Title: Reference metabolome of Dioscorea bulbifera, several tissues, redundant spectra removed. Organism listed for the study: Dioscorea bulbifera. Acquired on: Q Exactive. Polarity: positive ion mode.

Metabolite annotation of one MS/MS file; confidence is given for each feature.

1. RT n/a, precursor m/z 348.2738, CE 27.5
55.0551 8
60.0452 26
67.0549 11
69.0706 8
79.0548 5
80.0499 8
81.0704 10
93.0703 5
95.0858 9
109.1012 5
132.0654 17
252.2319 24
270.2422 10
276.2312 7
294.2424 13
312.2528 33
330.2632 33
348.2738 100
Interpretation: Likely formula C18H37NO5 ([M+H]+, ion C18H38NO5+). Confidence 0.98.
Peaks: 348.2738 precursor | 330.2632 C18H36NO4+ | 312.2528 C18H34NO3+ | 294.2424 C18H32NO2+ | 276.2312 C18H30NO+ | 270.2422 C16H32NO2+ | 252.2319 C16H30NO+ | 132.0654 C5H10NO3+ | 109.1012 C8H13+ | 95.0858 C7H11+ | 93.0703 C7H9+ | 81.0704 C6H9+ | 80.0499 C5H6N+ | 79.0548 C6H7+ | 69.0706 C5H9+ | 67.0549 C5H7+ | 60.0452 C2H6NO+ | 55.0551 C4H7+

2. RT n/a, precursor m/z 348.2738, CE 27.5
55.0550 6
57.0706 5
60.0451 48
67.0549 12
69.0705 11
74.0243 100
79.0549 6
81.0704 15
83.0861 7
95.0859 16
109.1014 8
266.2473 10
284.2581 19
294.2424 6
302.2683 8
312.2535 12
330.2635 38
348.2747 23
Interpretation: Likely formula C18H37NO5 ([M+H]+, ion C18H38NO5+). Confidence 0.99.
Peaks: 348.2747 precursor | 330.2635 C18H36NO4+ | 312.2535 C18H34NO3+ | 302.2683 C17H36NO3+ | 294.2424 C18H32NO2+ | 284.2581 C17H34NO2+ | 266.2473 C17H32NO+ | 109.1014 C8H13+ | 95.0859 C7H11+ | 83.0861 C6H11+ | 81.0704 C6H9+ | 79.0549 C6H7+ | 74.0243 C2H4NO2+ | 69.0705 C5H9+ | 67.0549 C5H7+ | 60.0451 C2H6NO+ | 57.0706 C4H9+ | 55.0550 C4H7+
Ranked candidates for C18H37NO5 [M+H]+: 0.19 CCCCCCCCCCCCCC(O)C(O)C(O)C(N)C(=O)O (in silico) | 0.81 not listed

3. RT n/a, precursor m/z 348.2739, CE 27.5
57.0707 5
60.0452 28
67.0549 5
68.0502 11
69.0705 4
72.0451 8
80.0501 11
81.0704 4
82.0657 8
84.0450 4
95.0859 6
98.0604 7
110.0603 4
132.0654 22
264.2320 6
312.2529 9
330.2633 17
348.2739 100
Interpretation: Likely formula C18H37NO5 ([M+H]+, ion C18H38NO5+). Confidence 0.99.
Peaks: 348.2739 precursor | 330.2633 C18H36NO4+ | 312.2529 C18H34NO3+ | 264.2320 C17H30NO+ | 132.0654 C5H10NO3+ | 110.0603 C6H8NO+ | 98.0604 C5H8NO+ | 95.0859 C7H11+ | 84.0450 C4H6NO+ | 82.0657 C5H8N+ | 81.0704 C6H9+ | 80.0501 C5H6N+ | 72.0451 C3H6NO+ | 69.0705 C5H9+ | 68.0502 C4H6N+ | 67.0549 C5H7+ | 60.0452 C2H6NO+ | 57.0707 C4H9+

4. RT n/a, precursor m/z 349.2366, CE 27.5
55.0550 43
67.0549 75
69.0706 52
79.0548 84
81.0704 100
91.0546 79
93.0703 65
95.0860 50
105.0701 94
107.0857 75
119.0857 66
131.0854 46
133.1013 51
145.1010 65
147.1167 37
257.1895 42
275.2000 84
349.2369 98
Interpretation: Ion formula C21H33O4+; adduct and structure open. Confidence 1.00.
Peaks: 349.2369 precursor | 275.2000 C18H27O2+ | 257.1895 C18H25O+ | 147.1167 C11H15+ | 145.1010 C11H13+ | 133.1013 C10H13+ | 131.0854 C10H11+ | 119.0857 C9H11+ | 107.0857 C8H11+ | 105.0701 C8H9+ | 95.0860 C7H11+ | 93.0703 C7H9+ | 91.0546 C7H7+ | 81.0704 C6H9+ | 79.0548 C6H7+ | 69.0706 C5H9+ | 67.0549 C5H7+ | 55.0550 C4H7+
Ranked candidates for C21H34O5 [M+H-H2O]+: 0.38 CCC=CCC1C(=O)C=CC1CCCCCCCC(=O)OCC(O)CO | 0.62 not listed

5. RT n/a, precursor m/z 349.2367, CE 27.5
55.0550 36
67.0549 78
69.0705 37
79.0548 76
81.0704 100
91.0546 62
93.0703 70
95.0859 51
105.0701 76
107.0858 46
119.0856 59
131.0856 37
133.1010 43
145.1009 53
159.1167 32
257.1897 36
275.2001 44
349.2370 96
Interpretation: Ion formula C21H33O4+; adduct and structure open. Confidence 1.00.
Peaks: 349.2370 precursor | 275.2001 C18H27O2+ | 257.1897 C18H25O+ | 159.1167 C12H15+ | 145.1009 C11H13+ | 133.1010 C10H13+ | 131.0856 C10H11+ | 119.0856 C9H11+ | 107.0858 C8H11+ | 105.0701 C8H9+ | 95.0859 C7H11+ | 93.0703 C7H9+ | 91.0546 C7H7+ | 81.0704 C6H9+ | 79.0548 C6H7+ | 69.0705 C5H9+ | 67.0549 C5H7+ | 55.0550 C4H7+
Ranked candidates for C21H34O5 [M+H-H2O]+: 0.38 CCC=CCC1C(=O)C=CC1CCCCCCCC(=O)OCC(O)CO | 0.62 not listed

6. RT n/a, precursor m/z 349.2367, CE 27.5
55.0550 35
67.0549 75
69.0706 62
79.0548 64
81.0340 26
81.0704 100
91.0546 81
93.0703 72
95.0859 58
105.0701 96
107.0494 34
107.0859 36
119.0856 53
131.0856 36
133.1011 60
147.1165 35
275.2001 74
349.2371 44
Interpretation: Ion formula C21H33O4+; adduct and structure open. Confidence 1.00.
Peaks: 349.2371 precursor | 275.2001 C18H27O2+ | 147.1165 C11H15+ | 133.1011 C10H13+ | 131.0856 C10H11+ | 119.0856 C9H11+ | 107.0859 C8H11+ | 107.0494 C7H7O+ | 105.0701 C8H9+ | 95.0859 C7H11+ | 93.0703 C7H9+ | 91.0546 C7H7+ | 81.0704 C6H9+ | 81.0340 C5H5O+ | 79.0548 C6H7+ | 69.0706 C5H9+ | 67.0549 C5H7+ | 55.0550 C4H7+
Ranked candidates for C21H34O5 [M+H-H2O]+: 0.38 CCC=CCC1C(=O)C=CC1CCCCCCCC(=O)OCC(O)CO | 0.62 not listed

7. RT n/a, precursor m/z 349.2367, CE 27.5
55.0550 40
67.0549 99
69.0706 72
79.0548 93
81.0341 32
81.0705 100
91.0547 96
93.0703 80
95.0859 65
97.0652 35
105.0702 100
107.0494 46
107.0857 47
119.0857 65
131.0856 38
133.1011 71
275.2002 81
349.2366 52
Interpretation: Ion formula C21H33O4+; adduct and structure open. Confidence 1.00.
Peaks: 349.2366 precursor | 275.2002 C18H27O2+ | 133.1011 C10H13+ | 131.0856 C10H11+ | 119.0857 C9H11+ | 107.0857 C8H11+ | 107.0494 C7H7O+ | 105.0702 C8H9+ | 97.0652 C6H9O+ | 95.0859 C7H11+ | 93.0703 C7H9+ | 91.0547 C7H7+ | 81.0705 C6H9+ | 81.0341 C5H5O+ | 79.0548 C6H7+ | 69.0706 C5H9+ | 67.0549 C5H7+ | 55.0550 C4H7+
Ranked candidates for C21H34O5 [M+H-H2O]+: 0.38 CCC=CCC1C(=O)C=CC1CCCCCCCC(=O)OCC(O)CO | 0.62 not listed

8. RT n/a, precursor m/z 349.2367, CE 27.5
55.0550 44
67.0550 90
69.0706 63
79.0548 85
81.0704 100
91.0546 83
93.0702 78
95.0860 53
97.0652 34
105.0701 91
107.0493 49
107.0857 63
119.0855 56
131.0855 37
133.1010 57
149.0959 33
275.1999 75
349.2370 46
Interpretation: Ion formula C21H33O4+; adduct and structure open. Confidence 1.00.
Peaks: 349.2370 precursor | 275.1999 C18H27O2+ | 149.0959 C10H13O+ | 133.1010 C10H13+ | 131.0855 C10H11+ | 119.0855 C9H11+ | 107.0857 C8H11+ | 107.0493 C7H7O+ | 105.0701 C8H9+ | 97.0652 C6H9O+ | 95.0860 C7H11+ | 93.0702 C7H9+ | 91.0546 C7H7+ | 81.0704 C6H9+ | 79.0548 C6H7+ | 69.0706 C5H9+ | 67.0550 C5H7+ | 55.0550 C4H7+
Ranked candidates for C21H34O5 [M+H-H2O]+: 0.38 CCC=CCC1C(=O)C=CC1CCCCCCCC(=O)OCC(O)CO | 0.62 not listed

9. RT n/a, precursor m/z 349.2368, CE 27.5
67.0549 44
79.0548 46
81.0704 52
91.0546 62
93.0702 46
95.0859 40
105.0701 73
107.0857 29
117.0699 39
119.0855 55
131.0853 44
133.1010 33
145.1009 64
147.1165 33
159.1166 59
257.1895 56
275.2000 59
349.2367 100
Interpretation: Ion formula C21H33O4+; adduct and structure open. Confidence 1.00.
Peaks: 349.2367 precursor | 275.2000 C18H27O2+ | 257.1895 C18H25O+ | 159.1166 C12H15+ | 147.1165 C11H15+ | 145.1009 C11H13+ | 133.1010 C10H13+ | 131.0853 C10H11+ | 119.0855 C9H11+ | 117.0699 C9H9+ | 107.0857 C8H11+ | 105.0701 C8H9+ | 95.0859 C7H11+ | 93.0702 C7H9+ | 91.0546 C7H7+ | 81.0704 C6H9+ | 79.0548 C6H7+ | 67.0549 C5H7+

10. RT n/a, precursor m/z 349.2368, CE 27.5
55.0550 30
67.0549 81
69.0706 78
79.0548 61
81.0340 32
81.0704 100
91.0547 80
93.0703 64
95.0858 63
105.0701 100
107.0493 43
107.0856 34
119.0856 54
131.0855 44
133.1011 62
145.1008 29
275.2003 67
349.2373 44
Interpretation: Ion formula C21H33O4+; adduct and structure open. Confidence 1.00.
Peaks: 349.2373 precursor | 275.2003 C18H27O2+ | 145.1008 C11H13+ | 133.1011 C10H13+ | 131.0855 C10H11+ | 119.0856 C9H11+ | 107.0856 C8H11+ | 107.0493 C7H7O+ | 105.0701 C8H9+ | 95.0858 C7H11+ | 93.0703 C7H9+ | 91.0547 C7H7+ | 81.0704 C6H9+ | 81.0340 C5H5O+ | 79.0548 C6H7+ | 69.0706 C5H9+ | 67.0549 C5H7+ | 55.0550 C4H7+
Ranked candidates for C21H34O5 [M+H-H2O]+: 0.38 CCC=CCC1C(=O)C=CC1CCCCCCCC(=O)OCC(O)CO | 0.62 not listed

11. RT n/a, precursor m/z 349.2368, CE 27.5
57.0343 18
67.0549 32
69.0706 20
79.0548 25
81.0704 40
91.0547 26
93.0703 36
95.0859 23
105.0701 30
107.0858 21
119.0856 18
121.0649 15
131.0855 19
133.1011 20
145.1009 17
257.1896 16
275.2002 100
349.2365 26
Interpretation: Ion formula C21H33O4+; adduct and structure open. Confidence 1.00.
Peaks: 349.2365 precursor | 275.2002 C18H27O2+ | 257.1896 C18H25O+ | 145.1009 C11H13+ | 133.1011 C10H13+ | 131.0855 C10H11+ | 121.0649 C8H9O+ | 119.0856 C9H11+ | 107.0858 C8H11+ | 105.0701 C8H9+ | 95.0859 C7H11+ | 93.0703 C7H9+ | 91.0547 C7H7+ | 81.0704 C6H9+ | 79.0548 C6H7+ | 69.0706 C5H9+ | 67.0549 C5H7+ | 57.0343 C3H5O+
Ranked candidates for C21H34O5 [M+H-H2O]+: 0.38 CCC=CCC1C(=O)C=CC1CCCCCCCC(=O)OCC(O)CO | 0.62 not listed

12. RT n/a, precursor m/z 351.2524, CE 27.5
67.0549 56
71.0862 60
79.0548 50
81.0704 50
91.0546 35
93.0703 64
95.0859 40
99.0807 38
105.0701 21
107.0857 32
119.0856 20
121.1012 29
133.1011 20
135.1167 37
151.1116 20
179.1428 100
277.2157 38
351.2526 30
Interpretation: Ion formula C21H35O4+; adduct and structure open. Confidence 1.00.
Peaks: 351.2526 precursor | 277.2157 C18H29O2+ | 179.1428 C12H19O+ | 151.1116 C10H15O+ | 135.1167 C10H15+ | 133.1011 C10H13+ | 121.1012 C9H13+ | 119.0856 C9H11+ | 107.0857 C8H11+ | 105.0701 C8H9+ | 99.0807 C6H11O+ | 95.0859 C7H11+ | 93.0703 C7H9+ | 91.0546 C7H7+ | 81.0704 C6H9+ | 79.0548 C6H7+ | 71.0862 C5H11+ | 67.0549 C5H7+

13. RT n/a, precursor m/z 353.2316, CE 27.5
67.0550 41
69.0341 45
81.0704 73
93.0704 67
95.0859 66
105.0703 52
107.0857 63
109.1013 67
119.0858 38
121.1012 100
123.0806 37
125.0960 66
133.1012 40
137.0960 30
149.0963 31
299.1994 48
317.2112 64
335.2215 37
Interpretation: Ion formula C20H33O5+; adduct and structure open. Confidence 0.98.
Peaks: 335.2215 C20H31O4+ | 317.2112 C20H29O3+ | 299.1994 C20H27O2+ | 149.0963 C10H13O+ | 137.0960 C9H13O+ | 133.1012 C10H13+ | 125.0960 C8H13O+ | 123.0806 C8H11O+ | 121.1012 C9H13+ | 119.0858 C9H11+ | 109.1013 C8H13+ | 107.0857 C8H11+ | 105.0703 C8H9+ | 95.0859 C7H11+ | 93.0704 C7H9+ | 81.0704 C6H9+ | 69.0341 C4H5O+ | 67.0550 C5H7+

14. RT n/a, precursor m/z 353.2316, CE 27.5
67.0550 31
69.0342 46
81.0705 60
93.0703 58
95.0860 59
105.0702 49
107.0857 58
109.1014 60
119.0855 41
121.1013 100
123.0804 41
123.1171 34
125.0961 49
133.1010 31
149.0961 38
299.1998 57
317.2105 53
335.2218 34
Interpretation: Ion formula C20H33O5+; adduct and structure open. Confidence 0.98.
Peaks: 335.2218 C20H31O4+ | 317.2105 C20H29O3+ | 299.1998 C20H27O2+ | 149.0961 C10H13O+ | 133.1010 C10H13+ | 125.0961 C8H13O+ | 123.1171 C9H15+ | 123.0804 C8H11O+ | 121.1013 C9H13+ | 119.0855 C9H11+ | 109.1014 C8H13+ | 107.0857 C8H11+ | 105.0702 C8H9+ | 95.0860 C7H11+ | 93.0703 C7H9+ | 81.0705 C6H9+ | 69.0342 C4H5O+ | 67.0550 C5H7+

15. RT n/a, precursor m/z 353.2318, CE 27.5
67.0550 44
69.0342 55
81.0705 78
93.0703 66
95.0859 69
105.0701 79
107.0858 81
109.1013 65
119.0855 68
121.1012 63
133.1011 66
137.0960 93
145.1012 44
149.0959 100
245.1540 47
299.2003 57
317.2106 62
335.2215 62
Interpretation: Formula only (level 4): C20H32O5, [M+H]+.
Peaks: 335.2215 C20H31O4+ | 317.2106 C20H29O3+ | 299.2003 C20H27O2+ | 149.0959 C10H13O+ | 145.1012 C11H13+ | 137.0960 C9H13O+ | 133.1011 C10H13+ | 121.1012 C9H13+ | 119.0855 C9H11+ | 109.1013 C8H13+ | 107.0858 C8H11+ | 105.0701 C8H9+ | 95.0859 C7H11+ | 93.0703 C7H9+ | 81.0705 C6H9+ | 69.0342 C4H5O+ | 67.0550 C5H7+

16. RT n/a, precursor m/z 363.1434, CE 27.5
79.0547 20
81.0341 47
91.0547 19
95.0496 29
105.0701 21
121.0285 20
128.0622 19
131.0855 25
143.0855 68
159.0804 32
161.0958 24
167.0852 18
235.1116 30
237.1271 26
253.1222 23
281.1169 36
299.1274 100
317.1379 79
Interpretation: Ion formula C19H23O7+; adduct and structure open. Confidence 1.00.
Peaks: 317.1379 C18H21O5+ | 299.1274 C18H19O4+ | 281.1169 C18H17O3+ | 253.1222 C17H17O2+ | 237.1271 C17H17O+ | 235.1116 C17H15O+ | 167.0852 C13H11+ | 161.0958 C11H13O+ | 159.0804 C11H11O+ | 143.0855 C11H11+ | 131.0855 C10H11+ | 128.0622 C10H8+• | 121.0285 C7H5O2+ | 105.0701 C8H9+ | 95.0496 C6H7O+ | 91.0547 C7H7+ | 81.0341 C5H5O+ | 79.0547 C6H7+

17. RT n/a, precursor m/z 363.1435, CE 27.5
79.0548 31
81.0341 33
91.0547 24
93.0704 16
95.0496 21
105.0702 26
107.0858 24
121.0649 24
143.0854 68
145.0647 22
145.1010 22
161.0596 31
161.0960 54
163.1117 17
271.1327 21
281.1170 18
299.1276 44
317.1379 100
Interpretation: Ion formula C19H23O7+; adduct and structure open. Confidence 1.00.
Peaks: 317.1379 C18H21O5+ | 299.1276 C18H19O4+ | 281.1170 C18H17O3+ | 271.1327 C17H19O3+ | 163.1117 C11H15O+ | 161.0960 C11H13O+ | 161.0596 C10H9O2+ | 145.1010 C11H13+ | 145.0647 C10H9O+ | 143.0854 C11H11+ | 121.0649 C8H9O+ | 107.0858 C8H11+ | 105.0702 C8H9+ | 95.0496 C6H7O+ | 93.0704 C7H9+ | 91.0547 C7H7+ | 81.0341 C5H5O+ | 79.0548 C6H7+

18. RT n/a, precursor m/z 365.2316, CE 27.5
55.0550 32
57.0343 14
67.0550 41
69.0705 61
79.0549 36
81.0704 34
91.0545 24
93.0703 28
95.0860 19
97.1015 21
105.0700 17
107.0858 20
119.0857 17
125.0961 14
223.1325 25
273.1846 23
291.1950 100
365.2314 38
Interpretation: Ion formula C21H33O5+; adduct and structure open. Confidence 0.99.
Peaks: 365.2314 precursor | 291.1950 C18H27O3+ | 273.1846 C18H25O2+ | 223.1325 C13H19O3+ | 125.0961 C8H13O+ | 119.0857 C9H11+ | 107.0858 C8H11+ | 105.0700 C8H9+ | 97.1015 C7H13+ | 95.0860 C7H11+ | 93.0703 C7H9+ | 91.0545 C7H7+ | 81.0704 C6H9+ | 79.0549 C6H7+ | 69.0705 C5H9+ | 67.0550 C5H7+ | 57.0343 C3H5O+ | 55.0550 C4H7+

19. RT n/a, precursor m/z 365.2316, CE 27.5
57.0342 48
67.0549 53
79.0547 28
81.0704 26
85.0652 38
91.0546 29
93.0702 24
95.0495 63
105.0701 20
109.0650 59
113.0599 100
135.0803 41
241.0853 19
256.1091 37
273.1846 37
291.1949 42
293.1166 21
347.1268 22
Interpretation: Ion formula C21H33O5+; adduct and structure open. Confidence 0.99.
Peaks: 291.1949 C18H27O3+ | 273.1846 C18H25O2+ | 135.0803 C9H11O+ | 113.0599 C6H9O2+ | 109.0650 C7H9O+ | 105.0701 C8H9+ | 95.0495 C6H7O+ | 93.0702 C7H9+ | 91.0546 C7H7+ | 85.0652 C5H9O+ | 81.0704 C6H9+ | 79.0547 C6H7+ | 67.0549 C5H7+ | 57.0342 C3H5O+

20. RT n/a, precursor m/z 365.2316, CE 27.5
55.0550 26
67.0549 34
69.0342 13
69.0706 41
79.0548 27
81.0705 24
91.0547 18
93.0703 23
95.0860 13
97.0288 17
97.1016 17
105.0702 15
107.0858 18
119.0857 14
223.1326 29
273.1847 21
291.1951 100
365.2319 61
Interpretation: Ion formula C21H33O5+; adduct and structure open. Confidence 0.99.
Peaks: 365.2319 precursor | 291.1951 C18H27O3+ | 273.1847 C18H25O2+ | 223.1326 C13H19O3+ | 119.0857 C9H11+ | 107.0858 C8H11+ | 105.0702 C8H9+ | 97.1016 C7H13+ | 97.0288 C5H5O2+ | 95.0860 C7H11+ | 93.0703 C7H9+ | 91.0547 C7H7+ | 81.0705 C6H9+ | 79.0548 C6H7+ | 69.0706 C5H9+ | 69.0342 C4H5O+ | 67.0549 C5H7+ | 55.0550 C4H7+
